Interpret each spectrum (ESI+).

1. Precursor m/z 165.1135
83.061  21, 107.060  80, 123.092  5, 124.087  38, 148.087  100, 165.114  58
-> Ion formula C8H13N4+; adduct and structure open. RT = 824 s.
Annotated peaks: 165.114: precursor; 148.087: C8H10N3+ (NH3 lost); 124.087: C6H10N3+ (C2H3N lost); 123.092: C7H11N2+ (CH2N2 lost); 107.060: C6H7N2+ (C2H6N2 lost); 83.061: C4H7N2+ (C4H6N2 lost)

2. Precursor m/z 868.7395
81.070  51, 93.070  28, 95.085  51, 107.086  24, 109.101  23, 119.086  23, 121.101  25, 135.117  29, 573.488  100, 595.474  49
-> Level 3: TG 52:6 | C55H94O6 | [M+NH4]+. RT = 724 s.
Annotated peaks: 595.474: C39H63O4+; 573.488: C37H65O4+; 135.117: C10H15+; 121.101: C9H13+; 119.086: C9H11+; 109.101: C8H13+; 107.086: C8H11+; 95.085: C7H11+; 93.070: C7H9+; 81.070: C6H9+

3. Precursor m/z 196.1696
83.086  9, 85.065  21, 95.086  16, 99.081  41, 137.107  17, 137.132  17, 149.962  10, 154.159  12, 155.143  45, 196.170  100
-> Ion formula C12H22NO+; adduct and structure open. RT = 823 s.
Annotated peaks: 196.170: precursor; 155.143: C10H19O+ (C2H3N lost); 154.159: C10H20N+ (C2H2O lost); 137.132: C10H17+ (C2H5NO lost); 99.081: C6H11O+ (C6H11N lost); 95.086: C7H11+ (C5H11NO lost); 85.065: C5H9O+ (C7H13N lost); 83.086: C6H11+ (C6H11NO lost)

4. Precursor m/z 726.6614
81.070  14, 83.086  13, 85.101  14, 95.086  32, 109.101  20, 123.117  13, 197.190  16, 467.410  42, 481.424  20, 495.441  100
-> triacylglycerol; TG 41:0; C44H84O6; [M+NH4]+. RT = 747 s.
Annotated peaks: 495.441: C31H59O4+; 481.424: C30H57O4+; 467.410: C29H55O4+; 197.190: C13H25O+; 123.117: C9H15+; 109.101: C8H13+; 95.086: C7H11+; 85.101: C6H13+; 83.086: C6H11+; 81.070: C6H9+

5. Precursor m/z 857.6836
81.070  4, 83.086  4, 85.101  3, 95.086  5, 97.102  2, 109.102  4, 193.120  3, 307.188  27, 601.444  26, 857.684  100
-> C51H94NaO8+; most likely C51H94O8 as [M+Na]+. No structure assigned. RT = 804 s.
Annotated peaks: 857.684: precursor; 601.444: C35H62NaO6+; 307.188: C16H28NaO4+; 193.120: C10H18NaO2+; 109.102: C8H13+; 97.102: C7H13+; 95.086: C7H11+; 85.101: C6H13+; 83.086: C6H11+; 81.070: C6H9+

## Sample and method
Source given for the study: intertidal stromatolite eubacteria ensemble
MS platform: Q Exactive
Preparation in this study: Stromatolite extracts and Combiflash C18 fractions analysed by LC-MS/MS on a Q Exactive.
Setting: intertidal pool
Study: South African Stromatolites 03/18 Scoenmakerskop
